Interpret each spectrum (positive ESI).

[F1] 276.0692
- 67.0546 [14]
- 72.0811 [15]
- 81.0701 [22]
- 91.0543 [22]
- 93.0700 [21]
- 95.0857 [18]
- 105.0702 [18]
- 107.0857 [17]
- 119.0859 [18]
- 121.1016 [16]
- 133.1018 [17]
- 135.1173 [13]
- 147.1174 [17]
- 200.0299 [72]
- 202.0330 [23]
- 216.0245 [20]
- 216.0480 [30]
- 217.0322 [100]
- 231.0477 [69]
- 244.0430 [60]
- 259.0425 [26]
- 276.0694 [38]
The ion is C14H14NO3S+. Estimated probability 0.90. Observed at 3.6 min.
Assigned peaks: m/z 276.0694 C14H14NO3S+ (precursor) | m/z 259.0425 C14H11O3S+ | m/z 244.0430 C13H10NO2S+ | m/z 231.0477 C13H11O2S+ | m/z 217.0322 C12H9O2S+ | m/z 216.0480 C12H10NOS+ | m/z 216.0245 C12H8O2S+• | m/z 200.0299 C12H8OS+• | m/z 119.0859 C9H11+ | m/z 107.0857 C8H11+ | m/z 105.0702 C8H9+ | m/z 93.0700 C7H9+ | m/z 91.0543 C7H7+ | m/z 81.0701 C6H9+ | m/z 67.0546 C5H7+

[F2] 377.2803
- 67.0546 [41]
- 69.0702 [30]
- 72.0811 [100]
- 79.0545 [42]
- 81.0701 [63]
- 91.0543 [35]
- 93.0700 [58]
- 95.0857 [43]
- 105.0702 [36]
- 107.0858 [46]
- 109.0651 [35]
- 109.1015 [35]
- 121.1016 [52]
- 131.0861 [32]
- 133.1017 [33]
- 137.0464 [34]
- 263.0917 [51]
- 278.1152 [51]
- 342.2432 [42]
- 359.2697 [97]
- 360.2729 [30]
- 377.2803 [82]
Best ion formula, uncertain: C22H37N2O3+. Estimated probability 0.74. Observed at 3.7 min.
Assigned peaks: m/z 377.2803 C22H37N2O3+ (precursor) | m/z 359.2697 C22H35N2O2+ | m/z 342.2432 C22H32NO2+ | m/z 133.1017 C10H13+ | m/z 131.0861 C10H11+ | m/z 121.1016 C9H13+ | m/z 109.1015 C8H13+ | m/z 109.0651 C7H9O+ | m/z 107.0858 C8H11+ | m/z 105.0702 C8H9+ | m/z 95.0857 C7H11+ | m/z 93.0700 C7H9+ | m/z 91.0543 C7H7+ | m/z 81.0701 C6H9+ | m/z 79.0545 C6H7+ | m/z 72.0811 C4H10N+ | m/z 69.0702 C5H9+ | m/z 67.0546 C5H7+

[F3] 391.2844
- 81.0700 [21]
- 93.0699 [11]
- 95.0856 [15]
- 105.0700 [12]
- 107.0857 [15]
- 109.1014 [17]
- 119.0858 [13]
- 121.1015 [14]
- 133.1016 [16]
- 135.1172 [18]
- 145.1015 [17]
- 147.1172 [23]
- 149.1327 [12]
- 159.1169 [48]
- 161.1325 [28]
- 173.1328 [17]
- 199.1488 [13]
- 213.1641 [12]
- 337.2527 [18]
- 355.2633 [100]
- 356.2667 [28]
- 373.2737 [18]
[M+H-H2O]+ of C24H40O5: cholic acid, CC(CCC(=O)O)C1CCC2C3C(O)CC4CC(O)CCC4(C)C3CC(O)C12C, or an isomer much like it. Estimated probability 0.94. Observed at 3.8 min.
Assigned peaks: m/z 373.2737 C24H37O3+ | m/z 355.2633 C24H35O2+ | m/z 337.2527 C24H33O+ | m/z 213.1641 C16H21+ | m/z 199.1488 C15H19+ | m/z 173.1328 C13H17+ | m/z 161.1325 C12H17+ | m/z 159.1169 C12H15+ | m/z 149.1327 C11H17+ | m/z 147.1172 C11H15+ | m/z 145.1015 C11H13+ | m/z 135.1172 C10H15+ | m/z 133.1016 C10H13+ | m/z 121.1015 C9H13+ | m/z 119.0858 C9H11+ | m/z 109.1014 C8H13+ | m/z 107.0857 C8H11+ | m/z 105.0700 C8H9+ | m/z 95.0856 C7H11+ | m/z 93.0699 C7H9+ | m/z 81.0700 C6H9+
Chance of each structure: 3alpha,12alpha-Dihydroxy-5beta-chol-8-en-24-oic Acid, CC(CCC(=O)O)C1CCC2C3=C(CC(O)C21C)C1(C)CCC(O)CC1CC3 as [M+H]+ (0.16) | cholic acid, CC(CCC(=O)O)C1CCC2C3C(O)CC4CC(O)CCC4(C)C3CC(O)C12C as [M+H-H2O]+ (0.10) | avicholic acid, CC(CCC(=O)O)C1C(O)CC2C3C(O)CC4CC(O)CCC4(C)C3CCC21C as [M+H-H2O]+ (0.03) | other (0.71)

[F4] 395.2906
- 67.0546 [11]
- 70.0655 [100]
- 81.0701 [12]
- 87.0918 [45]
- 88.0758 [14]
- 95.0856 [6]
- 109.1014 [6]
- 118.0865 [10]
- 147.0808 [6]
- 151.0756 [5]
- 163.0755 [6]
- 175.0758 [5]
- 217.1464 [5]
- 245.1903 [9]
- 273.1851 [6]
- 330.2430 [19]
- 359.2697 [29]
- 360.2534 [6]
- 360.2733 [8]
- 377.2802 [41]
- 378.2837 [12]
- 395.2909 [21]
C22H39N2O4+; most likely C22H38N2O4 as [M+H]+. No structure assigned. Estimated probability 0.84. Observed at 3.8 min.
Assigned peaks: m/z 395.2909 C22H39N2O4+ (precursor) | m/z 377.2802 C22H37N2O3+ | m/z 360.2534 C22H34NO3+ | m/z 359.2697 C22H35N2O2+ | m/z 330.2430 C21H32NO2+ | m/z 245.1903 C17H25O+ | m/z 175.0758 C11H11O2+ | m/z 163.0755 C10H11O2+ | m/z 151.0756 C9H11O2+ | m/z 147.0808 C10H11O+ | m/z 118.0865 C5H12NO2+ | m/z 109.1014 C8H13+ | m/z 95.0856 C7H11+ | m/z 88.0758 C4H10NO+ | m/z 87.0918 C4H11N2+ | m/z 81.0701 C6H9+ | m/z 70.0655 C4H8N+ | m/z 67.0546 C5H7+

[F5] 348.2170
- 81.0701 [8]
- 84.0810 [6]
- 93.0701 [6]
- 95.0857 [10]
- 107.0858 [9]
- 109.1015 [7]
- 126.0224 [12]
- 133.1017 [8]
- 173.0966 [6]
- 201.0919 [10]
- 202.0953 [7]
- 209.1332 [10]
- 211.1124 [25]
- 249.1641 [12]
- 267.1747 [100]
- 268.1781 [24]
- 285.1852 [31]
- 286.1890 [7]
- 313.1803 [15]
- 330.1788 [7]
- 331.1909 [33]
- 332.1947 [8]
C20H30NO4+; most likely C20H26O4 as [M+NH4]+. No structure assigned. Estimated probability 0.97. Observed at 3.4 min.
Assigned peaks: m/z 331.1909 C20H27O4+ | m/z 313.1803 C20H25O3+ | m/z 285.1852 C19H25O2+ | m/z 267.1747 C19H23O+ | m/z 249.1641 C19H21+ | m/z 201.0919 C13H13O2+ | m/z 173.0966 C12H13O+ | m/z 133.1017 C10H13+ | m/z 109.1015 C8H13+ | m/z 107.0858 C8H11+ | m/z 95.0857 C7H11+ | m/z 93.0701 C7H9+ | m/z 81.0701 C6H9+
Chance of each structure for C20H26O4 [M+NH4]+: 15-Hydroxy-7-oxodehydroabietic acid, CC(C)(O)c1ccc2c(c1)C(=O)CC1C(C)(C(=O)O)CCCC21C (0.12) | C=C1C(=O)C23CCC4C(C)(C(=O)O)CCCC4(C)C2=CCC1(O)C3 (0.05) | C=C1C(=O)C23CCC4C5(C)CCCC4(OC5=O)C2(C)CCC1(O)C3 (0.04) | other (0.79)

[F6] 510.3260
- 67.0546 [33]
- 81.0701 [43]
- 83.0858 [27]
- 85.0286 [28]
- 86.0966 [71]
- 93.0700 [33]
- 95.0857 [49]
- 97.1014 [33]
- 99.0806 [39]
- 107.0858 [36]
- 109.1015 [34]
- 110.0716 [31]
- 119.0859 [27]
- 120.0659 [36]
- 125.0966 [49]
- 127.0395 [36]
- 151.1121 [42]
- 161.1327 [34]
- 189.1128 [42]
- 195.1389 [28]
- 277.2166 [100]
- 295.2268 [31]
The ion is C24H48NO10+. Estimated probability 0.90. Observed at 3.5 min.
Assigned peaks: m/z 277.2166 C18H29O2+ | m/z 195.1389 C12H19O2+ | m/z 189.1128 C9H17O4+ | m/z 161.1327 C12H17+ | m/z 151.1121 C10H15O+ | m/z 127.0395 C6H7O3+ | m/z 125.0966 C8H13O+ | m/z 119.0859 C9H11+ | m/z 109.1015 C8H13+ | m/z 107.0858 C8H11+ | m/z 99.0806 C6H11O+ | m/z 97.1014 C7H13+ | m/z 95.0857 C7H11+ | m/z 93.0700 C7H9+ | m/z 85.0286 C4H5O2+ | m/z 83.0858 C6H11+ | m/z 81.0701 C6H9+ | m/z 67.0546 C5H7+

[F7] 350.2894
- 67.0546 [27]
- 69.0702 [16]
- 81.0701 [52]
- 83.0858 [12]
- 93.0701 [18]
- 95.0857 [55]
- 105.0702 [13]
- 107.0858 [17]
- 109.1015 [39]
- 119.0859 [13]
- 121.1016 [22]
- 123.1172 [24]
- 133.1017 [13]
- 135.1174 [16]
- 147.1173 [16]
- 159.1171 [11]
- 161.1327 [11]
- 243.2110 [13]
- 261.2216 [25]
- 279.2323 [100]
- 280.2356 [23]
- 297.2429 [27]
C18H40NO5+; most likely C18H36O5 as [M+NH4]+. No structure assigned. Class: Fatty Acyls. Estimated probability 0.95. Observed at 3.7 min.
Assigned peaks: m/z 297.2429 C18H33O3+ | m/z 279.2323 C18H31O2+ | m/z 261.2216 C18H29O+ | m/z 161.1327 C12H17+ | m/z 159.1171 C12H15+ | m/z 147.1173 C11H15+ | m/z 135.1174 C10H15+ | m/z 133.1017 C10H13+ | m/z 123.1172 C9H15+ | m/z 121.1016 C9H13+ | m/z 119.0859 C9H11+ | m/z 109.1015 C8H13+ | m/z 107.0858 C8H11+ | m/z 105.0702 C8H9+ | m/z 95.0857 C7H11+ | m/z 93.0701 C7H9+ | m/z 83.0858 C6H11+ | m/z 81.0701 C6H9+ | m/z 69.0702 C5H9+ | m/z 67.0546 C5H7+
Chance of each structure for C18H36O5 [M+NH4]+: Isophloionolic acid, O=C(O)CCCCCCCC(O)C(O)CCCCCCCCO (0.19) | other (0.81)

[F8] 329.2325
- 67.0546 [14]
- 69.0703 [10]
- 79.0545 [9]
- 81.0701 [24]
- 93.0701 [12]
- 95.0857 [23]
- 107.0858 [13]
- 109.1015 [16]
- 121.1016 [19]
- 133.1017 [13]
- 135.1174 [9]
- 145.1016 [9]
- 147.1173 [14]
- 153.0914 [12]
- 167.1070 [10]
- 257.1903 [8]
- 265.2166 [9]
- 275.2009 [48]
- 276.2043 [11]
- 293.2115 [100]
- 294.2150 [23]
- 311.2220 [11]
The ion is C18H33O5+. Estimated probability 1.00. Observed at 3.6 min.
Assigned peaks: m/z 311.2220 C18H31O4+ | m/z 293.2115 C18H29O3+ | m/z 275.2009 C18H27O2+ | m/z 265.2166 C17H29O2+ | m/z 257.1903 C18H25O+ | m/z 167.1070 C10H15O2+ | m/z 153.0914 C9H13O2+ | m/z 147.1173 C11H15+ | m/z 145.1016 C11H13+ | m/z 135.1174 C10H15+ | m/z 133.1017 C10H13+ | m/z 121.1016 C9H13+ | m/z 109.1015 C8H13+ | m/z 107.0858 C8H11+ | m/z 95.0857 C7H11+ | m/z 93.0701 C7H9+ | m/z 81.0701 C6H9+ | m/z 79.0545 C6H7+ | m/z 69.0703 C5H9+ | m/z 67.0546 C5H7+

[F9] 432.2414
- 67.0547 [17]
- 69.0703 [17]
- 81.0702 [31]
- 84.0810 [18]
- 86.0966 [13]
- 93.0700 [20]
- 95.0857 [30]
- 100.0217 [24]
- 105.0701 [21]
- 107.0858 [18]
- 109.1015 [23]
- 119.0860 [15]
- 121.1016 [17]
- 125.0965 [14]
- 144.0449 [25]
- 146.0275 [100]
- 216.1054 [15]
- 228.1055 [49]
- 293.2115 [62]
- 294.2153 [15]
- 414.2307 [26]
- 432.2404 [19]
C21H38NO6S+; most likely C21H37NO6S as [M+H]+. No structure assigned. Estimated probability 0.71. Observed at 3.7 min.
Assigned peaks: m/z 432.2404 C21H38NO6S+ (precursor) | m/z 414.2307 C21H36NO5S+ | m/z 293.2115 C18H29O3+ | m/z 228.1055 C11H18NO2S+ | m/z 216.1054 C10H18NO2S+ | m/z 146.0275 C5H8NO2S+ | m/z 144.0449 C9H6NO+ | m/z 125.0965 C8H13O+ | m/z 121.1016 C9H13+ | m/z 119.0860 C9H11+ | m/z 109.1015 C8H13+ | m/z 107.0858 C8H11+ | m/z 105.0701 C8H9+ | m/z 100.0217 C4H6NS+ | m/z 95.0857 C7H11+ | m/z 93.0700 C7H9+ | m/z 86.0966 C5H12N+ | m/z 84.0810 C5H10N+ | m/z 81.0702 C6H9+ | m/z 69.0703 C5H9+ | m/z 67.0547 C5H7+

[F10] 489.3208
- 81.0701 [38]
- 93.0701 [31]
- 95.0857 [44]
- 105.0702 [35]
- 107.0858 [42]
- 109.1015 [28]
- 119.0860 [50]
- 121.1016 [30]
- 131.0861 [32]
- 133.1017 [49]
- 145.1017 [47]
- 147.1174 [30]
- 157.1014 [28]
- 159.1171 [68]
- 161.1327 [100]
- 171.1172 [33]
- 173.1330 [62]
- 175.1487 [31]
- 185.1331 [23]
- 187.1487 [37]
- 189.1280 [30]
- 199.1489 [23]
Precursor ion composition C29H45O6+; no structure assigned. Observed at 3.6 min.
Assigned peaks: m/z 199.1489 C15H19+ | m/z 189.1280 C13H17O+ | m/z 187.1487 C14H19+ | m/z 185.1331 C14H17+ | m/z 175.1487 C13H19+ | m/z 173.1330 C13H17+ | m/z 171.1172 C13H15+ | m/z 161.1327 C12H17+ | m/z 159.1171 C12H15+ | m/z 157.1014 C12H13+ | m/z 147.1174 C11H15+ | m/z 145.1017 C11H13+ | m/z 133.1017 C10H13+ | m/z 131.0861 C10H11+ | m/z 121.1016 C9H13+ | m/z 119.0860 C9H11+ | m/z 109.1015 C8H13+ | m/z 107.0858 C8H11+ | m/z 105.0702 C8H9+ | m/z 95.0857 C7H11+ | m/z 93.0701 C7H9+ | m/z 81.0701 C6H9+

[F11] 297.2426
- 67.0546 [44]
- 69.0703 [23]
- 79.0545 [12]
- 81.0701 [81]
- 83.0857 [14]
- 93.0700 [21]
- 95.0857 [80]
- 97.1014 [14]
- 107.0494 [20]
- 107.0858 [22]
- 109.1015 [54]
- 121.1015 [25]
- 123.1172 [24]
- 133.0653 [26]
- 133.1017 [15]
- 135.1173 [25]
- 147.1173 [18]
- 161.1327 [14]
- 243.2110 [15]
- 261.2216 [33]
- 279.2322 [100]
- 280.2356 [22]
The ion is C18H33O3+. Estimated probability 1.00. Observed at 3.7 min.
Assigned peaks: m/z 279.2322 C18H31O2+ | m/z 261.2216 C18H29O+ | m/z 243.2110 C18H27+ | m/z 161.1327 C12H17+ | m/z 147.1173 C11H15+ | m/z 135.1173 C10H15+ | m/z 133.1017 C10H13+ | m/z 133.0653 C9H9O+ | m/z 123.1172 C9H15+ | m/z 121.1015 C9H13+ | m/z 109.1015 C8H13+ | m/z 107.0858 C8H11+ | m/z 107.0494 C7H7O+ | m/z 97.1014 C7H13+ | m/z 95.0857 C7H11+ | m/z 93.0700 C7H9+ | m/z 83.0857 C6H11+ | m/z 81.0701 C6H9+ | m/z 79.0545 C6H7+ | m/z 69.0703 C5H9+ | m/z 67.0546 C5H7+

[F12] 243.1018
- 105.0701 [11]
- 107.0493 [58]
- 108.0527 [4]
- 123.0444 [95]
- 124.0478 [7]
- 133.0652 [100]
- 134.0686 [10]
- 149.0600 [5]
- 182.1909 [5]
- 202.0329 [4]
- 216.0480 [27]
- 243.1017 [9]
Equol, C15H14O3, [M+H]+, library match (level 2). SMILES c1(O)ccc2c(c1)OCC(c1ccc(O)cc1)C2. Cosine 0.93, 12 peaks. Observed at 3.6 min.
Assigned peaks: m/z 243.1017 C15H15O3+ (precursor) | m/z 149.0600 C9H9O2+ (*C1COc2cc(O)ccc2C1) | m/z 133.0652 C9H9O+ | m/z 123.0444 C7H7O2+ | m/z 107.0493 C7H7O+ hydroxybenzyl | m/z 105.0701 C8H9+

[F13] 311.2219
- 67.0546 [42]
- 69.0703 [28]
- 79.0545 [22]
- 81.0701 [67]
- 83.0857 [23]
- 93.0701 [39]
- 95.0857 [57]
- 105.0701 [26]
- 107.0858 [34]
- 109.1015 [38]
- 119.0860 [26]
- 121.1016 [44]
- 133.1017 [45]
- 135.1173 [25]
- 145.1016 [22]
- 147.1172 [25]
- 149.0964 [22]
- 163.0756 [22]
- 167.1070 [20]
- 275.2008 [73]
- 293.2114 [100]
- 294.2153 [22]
The ion is C18H31O4+. Class: Fatty Acyls. Estimated probability 1.00. Observed at 3.7 min.
Assigned peaks: m/z 293.2114 C18H29O3+ | m/z 275.2008 C18H27O2+ | m/z 167.1070 C10H15O2+ | m/z 163.0756 C10H11O2+ | m/z 149.0964 C10H13O+ | m/z 147.1172 C11H15+ | m/z 145.1016 C11H13+ | m/z 135.1173 C10H15+ | m/z 133.1017 C10H13+ | m/z 121.1016 C9H13+ | m/z 119.0860 C9H11+ | m/z 109.1015 C8H13+ | m/z 107.0858 C8H11+ | m/z 105.0701 C8H9+ | m/z 95.0857 C7H11+ | m/z 93.0701 C7H9+ | m/z 83.0857 C6H11+ | m/z 81.0701 C6H9+ | m/z 79.0545 C6H7+ | m/z 69.0703 C5H9+ | m/z 67.0546 C5H7+

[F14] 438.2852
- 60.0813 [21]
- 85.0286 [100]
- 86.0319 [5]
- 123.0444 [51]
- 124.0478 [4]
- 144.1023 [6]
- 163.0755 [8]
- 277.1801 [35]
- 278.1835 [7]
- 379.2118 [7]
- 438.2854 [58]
CAR 17:4;O2, C24H39NO6, [M+H]+; acylcarnitine by its class-specific fragments. Only the carbons, unsaturation and extra oxygens of the chain are known. Observed at 3.7 min.
Assigned peaks: m/z 438.2854 C24H40NO6+ (precursor) | m/z 379.2118 C21H31O6+ | m/z 277.1801 C17H25O3+ | m/z 163.0755 C10H11O2+ | m/z 144.1023 C7H14NO2+ | m/z 123.0444 C7H7O2+ | m/z 85.0286 C4H5O2+ | m/z 60.0813 C3H10N+

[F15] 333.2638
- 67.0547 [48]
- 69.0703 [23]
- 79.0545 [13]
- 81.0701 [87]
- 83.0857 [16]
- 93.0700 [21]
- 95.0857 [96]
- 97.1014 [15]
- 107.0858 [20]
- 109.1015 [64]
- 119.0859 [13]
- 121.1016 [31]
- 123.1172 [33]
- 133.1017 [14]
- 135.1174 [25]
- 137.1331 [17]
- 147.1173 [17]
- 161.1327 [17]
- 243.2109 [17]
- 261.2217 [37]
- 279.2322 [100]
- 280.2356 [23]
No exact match. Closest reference: 13,14-dihydro Prostaglandin F1-alpha, CCCCCC(O)CCC1C(O)CC(O)C1CCCCCCC(=O)O ([M+H]+ 359.2792), shifted by -26.0157 (-C2H2). Ion C18H37O5+, neutral C18H36O5. Most simply C2H2 fewer, position undetermined. Treat the relationship as a lead only. Observed at 3.7 min.
Assigned peaks: m/z 279.2322 C18H31O2+ | m/z 261.2217 C18H29O+ | m/z 243.2109 C18H27+ | m/z 161.1327 C12H17+ | m/z 147.1173 C11H15+ | m/z 137.1331 C10H17+ | m/z 135.1174 C10H15+ | m/z 133.1017 C10H13+ | m/z 123.1172 C9H15+ | m/z 121.1016 C9H13+ | m/z 119.0859 C9H11+ | m/z 109.1015 C8H13+ | m/z 107.0858 C8H11+ | m/z 97.1014 C7H13+ | m/z 95.0857 C7H11+ | m/z 93.0700 C7H9+ | m/z 83.0857 C6H11+ | m/z 81.0701 C6H9+ | m/z 79.0545 C6H7+ | m/z 69.0703 C5H9+ | m/z 67.0547 C5H7+

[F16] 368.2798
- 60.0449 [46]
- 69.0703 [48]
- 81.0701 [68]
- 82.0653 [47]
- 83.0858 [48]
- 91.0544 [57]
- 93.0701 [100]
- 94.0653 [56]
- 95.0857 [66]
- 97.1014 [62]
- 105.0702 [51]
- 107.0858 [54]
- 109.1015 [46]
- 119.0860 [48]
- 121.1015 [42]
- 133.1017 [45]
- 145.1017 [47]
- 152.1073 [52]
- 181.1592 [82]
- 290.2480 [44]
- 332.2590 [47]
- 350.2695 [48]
The ion is C21H38NO4+. Estimated probability 0.99. Observed at 3.6 min.
Assigned peaks: m/z 350.2695 C21H36NO3+ | m/z 332.2590 C21H34NO2+ | m/z 290.2480 C19H32NO+ | m/z 181.1592 C12H21O+ | m/z 152.1073 C9H14NO+ | m/z 145.1017 C11H13+ | m/z 133.1017 C10H13+ | m/z 121.1015 C9H13+ | m/z 119.0860 C9H11+ | m/z 109.1015 C8H13+ | m/z 107.0858 C8H11+ | m/z 105.0702 C8H9+ | m/z 97.1014 C7H13+ | m/z 95.0857 C7H11+ | m/z 94.0653 C6H8N+ | m/z 93.0701 C7H9+ | m/z 91.0544 C7H7+ | m/z 83.0858 C6H11+ | m/z 82.0653 C5H8N+ | m/z 81.0701 C6H9+ | m/z 69.0703 C5H9+ | m/z 60.0449 C2H6NO+

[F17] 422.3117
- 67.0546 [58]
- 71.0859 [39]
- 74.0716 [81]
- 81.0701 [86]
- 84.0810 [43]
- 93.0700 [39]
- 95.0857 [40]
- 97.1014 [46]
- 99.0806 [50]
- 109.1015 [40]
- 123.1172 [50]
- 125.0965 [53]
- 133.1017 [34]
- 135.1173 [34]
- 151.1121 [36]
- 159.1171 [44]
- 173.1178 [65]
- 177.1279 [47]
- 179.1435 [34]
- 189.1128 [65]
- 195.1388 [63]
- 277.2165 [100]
The ion is C21H44NO7+. Estimated probability 0.97. Observed at 3.7 min.
Assigned peaks: m/z 277.2165 C18H29O2+ | m/z 195.1388 C12H19O2+ | m/z 189.1128 C9H17O4+ | m/z 179.1435 C12H19O+ | m/z 177.1279 C12H17O+ | m/z 173.1178 C9H17O3+ | m/z 159.1171 C12H15+ | m/z 151.1121 C10H15O+ | m/z 135.1173 C10H15+ | m/z 133.1017 C10H13+ | m/z 125.0965 C8H13O+ | m/z 123.1172 C9H15+ | m/z 109.1015 C8H13+ | m/z 99.0806 C6H11O+ | m/z 97.1014 C7H13+ | m/z 95.0857 C7H11+ | m/z 93.0700 C7H9+ | m/z 81.0701 C6H9+ | m/z 71.0859 C5H11+ | m/z 67.0546 C5H7+

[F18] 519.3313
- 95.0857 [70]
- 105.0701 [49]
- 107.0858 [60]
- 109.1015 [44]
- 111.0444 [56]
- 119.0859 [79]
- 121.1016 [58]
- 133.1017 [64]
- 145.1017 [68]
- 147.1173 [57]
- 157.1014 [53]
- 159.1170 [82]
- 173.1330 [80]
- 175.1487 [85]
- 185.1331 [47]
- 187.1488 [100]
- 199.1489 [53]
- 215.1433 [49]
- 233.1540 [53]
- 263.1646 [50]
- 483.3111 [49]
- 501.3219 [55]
Formula C30H46O7 ([M+H]+), rings plus double bonds: 8. No structure assigned. Observed at 3.7 min.
Assigned peaks: m/z 501.3219 C30H45O6+ | m/z 483.3111 C30H43O5+ | m/z 263.1646 C16H23O3+ | m/z 233.1540 C15H21O2+ | m/z 215.1433 C15H19O+ | m/z 199.1489 C15H19+ | m/z 187.1488 C14H19+ | m/z 185.1331 C14H17+ | m/z 175.1487 C13H19+ | m/z 173.1330 C13H17+ | m/z 159.1170 C12H15+ | m/z 157.1014 C12H13+ | m/z 147.1173 C11H15+ | m/z 145.1017 C11H13+ | m/z 133.1017 C10H13+ | m/z 121.1016 C9H13+ | m/z 119.0859 C9H11+ | m/z 111.0444 C6H7O2+ | m/z 109.1015 C8H13+ | m/z 107.0858 C8H11+ | m/z 105.0701 C8H9+ | m/z 95.0857 C7H11+

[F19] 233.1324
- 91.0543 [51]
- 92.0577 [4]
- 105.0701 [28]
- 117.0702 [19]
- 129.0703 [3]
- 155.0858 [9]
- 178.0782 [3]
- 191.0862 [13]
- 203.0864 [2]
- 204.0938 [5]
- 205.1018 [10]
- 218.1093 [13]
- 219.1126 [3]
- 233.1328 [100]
The ion is C18H17+. Estimated probability 1.00. Observed at 3.7 min.
Assigned peaks: m/z 233.1328 C18H17+ (precursor) | m/z 218.1093 C17H14+• | m/z 205.1018 C16H13+ | m/z 203.0864 C16H11+ | m/z 191.0862 C15H11+ | m/z 155.0858 C12H11+ | m/z 129.0703 C10H9+ | m/z 117.0702 C9H9+ | m/z 105.0701 C8H9+ | m/z 91.0543 C7H7+

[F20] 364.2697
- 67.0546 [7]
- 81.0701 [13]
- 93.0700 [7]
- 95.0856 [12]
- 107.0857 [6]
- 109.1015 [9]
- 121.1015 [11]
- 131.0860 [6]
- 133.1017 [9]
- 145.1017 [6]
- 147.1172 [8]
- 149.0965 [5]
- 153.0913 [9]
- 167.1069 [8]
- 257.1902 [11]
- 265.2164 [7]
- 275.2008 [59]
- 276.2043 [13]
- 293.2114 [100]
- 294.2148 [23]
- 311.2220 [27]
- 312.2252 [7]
C18H38NO6+; most likely C18H34O6 as [M+NH4]+. No structure assigned. Estimated probability 0.98. Observed at 3.7 min.
Assigned peaks: m/z 311.2220 C18H31O4+ | m/z 293.2114 C18H29O3+ | m/z 275.2008 C18H27O2+ | m/z 265.2164 C17H29O2+ | m/z 167.1069 C10H15O2+ | m/z 153.0913 C9H13O2+ | m/z 149.0965 C10H13O+ | m/z 147.1172 C11H15+ | m/z 145.1017 C11H13+ | m/z 133.1017 C10H13+ | m/z 131.0860 C10H11+ | m/z 121.1015 C9H13+ | m/z 109.1015 C8H13+ | m/z 107.0857 C8H11+ | m/z 95.0856 C7H11+ | m/z 93.0700 C7H9+ | m/z 81.0701 C6H9+ | m/z 67.0546 C5H7+
Chance of each structure for C18H34O6 [M+NH4]+: Phloionic acid, O=C(O)CCCCCCCC(O)C(O)CCCCCCCC(=O)O (0.46) | other (0.54)

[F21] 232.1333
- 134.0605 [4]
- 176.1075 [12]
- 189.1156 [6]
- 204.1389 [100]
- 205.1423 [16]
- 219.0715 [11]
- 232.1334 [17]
The ion is C14H18NO2+. Estimated probability 1.00. Observed at 3.6 min.
Assigned peaks: m/z 232.1334 C14H18NO2+ (precursor) | m/z 204.1389 C13H18NO+ | m/z 176.1075 C11H14NO+ | m/z 134.0605 C8H8NO+

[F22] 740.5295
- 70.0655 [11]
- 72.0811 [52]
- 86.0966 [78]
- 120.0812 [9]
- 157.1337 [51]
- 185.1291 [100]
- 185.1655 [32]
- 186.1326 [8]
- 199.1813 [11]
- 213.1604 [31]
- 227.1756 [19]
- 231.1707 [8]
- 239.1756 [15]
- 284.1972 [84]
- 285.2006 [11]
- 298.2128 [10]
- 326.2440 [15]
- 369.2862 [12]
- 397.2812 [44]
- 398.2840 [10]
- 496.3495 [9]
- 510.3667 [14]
C37H70N7O8+; most likely C37H69N7O8 as [M+H]+. No structure assigned. Class: Carboxylic acids and derivatives. Estimated probability 0.99. Observed at 3.6 min.
Assigned peaks: m/z 510.3667 C26H48N5O5+ | m/z 496.3495 C25H46N5O5+ | m/z 369.2862 C19H37N4O3+ | m/z 326.2440 C17H32N3O3+ | m/z 298.2128 C15H28N3O3+ | m/z 284.1972 C14H26N3O3+ | m/z 239.1756 C13H23N2O2+ | m/z 231.1707 C11H23N2O3+ | m/z 227.1756 C12H23N2O2+ | m/z 213.1604 C11H21N2O2+ | m/z 199.1813 C11H23N2O+ | m/z 185.1655 C10H21N2O+ | m/z 185.1291 C9H17N2O2+ | m/z 157.1337 C8H17N2O+ | m/z 120.0812 C8H10N+ | m/z 86.0966 C5H12N+ | m/z 72.0811 C4H10N+ | m/z 70.0655 C4H8N+

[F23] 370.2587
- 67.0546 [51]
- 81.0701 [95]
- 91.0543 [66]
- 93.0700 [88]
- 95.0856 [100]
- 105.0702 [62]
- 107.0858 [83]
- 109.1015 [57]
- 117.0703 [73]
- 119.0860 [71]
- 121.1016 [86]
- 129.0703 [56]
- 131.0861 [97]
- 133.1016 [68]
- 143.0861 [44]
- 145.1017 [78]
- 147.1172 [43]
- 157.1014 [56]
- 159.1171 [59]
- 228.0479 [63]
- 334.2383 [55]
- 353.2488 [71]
The ion is C20H36NO5+. Estimated probability 1.00. Observed at 3.8 min.
Assigned peaks: m/z 334.2383 C20H32NO3+ | m/z 159.1171 C12H15+ | m/z 157.1014 C12H13+ | m/z 147.1172 C11H15+ | m/z 145.1017 C11H13+ | m/z 143.0861 C11H11+ | m/z 133.1016 C10H13+ | m/z 131.0861 C10H11+ | m/z 129.0703 C10H9+ | m/z 121.1016 C9H13+ | m/z 119.0860 C9H11+ | m/z 117.0703 C9H9+ | m/z 109.1015 C8H13+ | m/z 107.0858 C8H11+ | m/z 105.0702 C8H9+ | m/z 95.0856 C7H11+ | m/z 93.0700 C7H9+ | m/z 91.0543 C7H7+ | m/z 81.0701 C6H9+ | m/z 67.0546 C5H7+

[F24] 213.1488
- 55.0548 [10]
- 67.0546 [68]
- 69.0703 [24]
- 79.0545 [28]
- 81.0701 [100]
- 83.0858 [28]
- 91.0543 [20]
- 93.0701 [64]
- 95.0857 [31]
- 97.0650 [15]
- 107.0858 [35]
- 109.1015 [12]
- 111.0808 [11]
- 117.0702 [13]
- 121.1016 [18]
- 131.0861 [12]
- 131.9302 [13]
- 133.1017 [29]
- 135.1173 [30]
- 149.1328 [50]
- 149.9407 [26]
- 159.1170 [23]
The ion is C12H21O3+. Estimated probability 1.00. Observed at 3.8 min.
Assigned peaks: m/z 159.1170 C12H15+ | m/z 149.1328 C11H17+ | m/z 135.1173 C10H15+ | m/z 133.1017 C10H13+ | m/z 131.0861 C10H11+ | m/z 121.1016 C9H13+ | m/z 117.0702 C9H9+ | m/z 111.0808 C7H11O+ | m/z 109.1015 C8H13+ | m/z 107.0858 C8H11+ | m/z 97.0650 C6H9O+ | m/z 95.0857 C7H11+ | m/z 93.0701 C7H9+ | m/z 91.0543 C7H7+ | m/z 83.0858 C6H11+ | m/z 81.0701 C6H9+ | m/z 79.0545 C6H7+ | m/z 69.0703 C5H9+ | m/z 67.0546 C5H7+ | m/z 55.0548 C4H7+

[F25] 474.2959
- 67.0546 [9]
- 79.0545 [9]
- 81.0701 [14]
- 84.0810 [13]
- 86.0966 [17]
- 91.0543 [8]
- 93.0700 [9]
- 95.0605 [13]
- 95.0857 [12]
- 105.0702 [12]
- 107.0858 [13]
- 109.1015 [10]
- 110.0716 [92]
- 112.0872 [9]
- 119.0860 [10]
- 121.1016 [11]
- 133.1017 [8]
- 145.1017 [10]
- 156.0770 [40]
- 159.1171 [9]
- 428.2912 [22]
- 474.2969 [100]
The ion is C26H40N3O5+. Estimated probability 0.97. Observed at 3.5 min.
Assigned peaks: m/z 474.2969 C26H40N3O5+ (precursor) | m/z 428.2912 C25H38N3O3+ | m/z 159.1171 C12H15+ | m/z 156.0770 C6H10N3O2+ | m/z 145.1017 C11H13+ | m/z 133.1017 C10H13+ | m/z 121.1016 C9H13+ | m/z 119.0860 C9H11+ | m/z 112.0872 C5H10N3+ | m/z 110.0716 C5H8N3+ | m/z 109.1015 C8H13+ | m/z 107.0858 C8H11+ | m/z 105.0702 C8H9+ | m/z 95.0857 C7H11+ | m/z 95.0605 C5H7N2+ | m/z 93.0700 C7H9+ | m/z 91.0543 C7H7+ | m/z 86.0966 C5H12N+ | m/z 84.0810 C5H10N+ | m/z 81.0701 C6H9+ | m/z 79.0545 C6H7+ | m/z 67.0546 C5H7+

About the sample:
Organism or sample type: Mus musculus
Acquired on: Q Exactive
Study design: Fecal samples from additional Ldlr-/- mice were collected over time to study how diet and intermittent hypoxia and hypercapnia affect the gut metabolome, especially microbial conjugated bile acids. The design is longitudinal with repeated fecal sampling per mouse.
Material: feces
Data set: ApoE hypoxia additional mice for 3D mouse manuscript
Tags: bile acids, murine
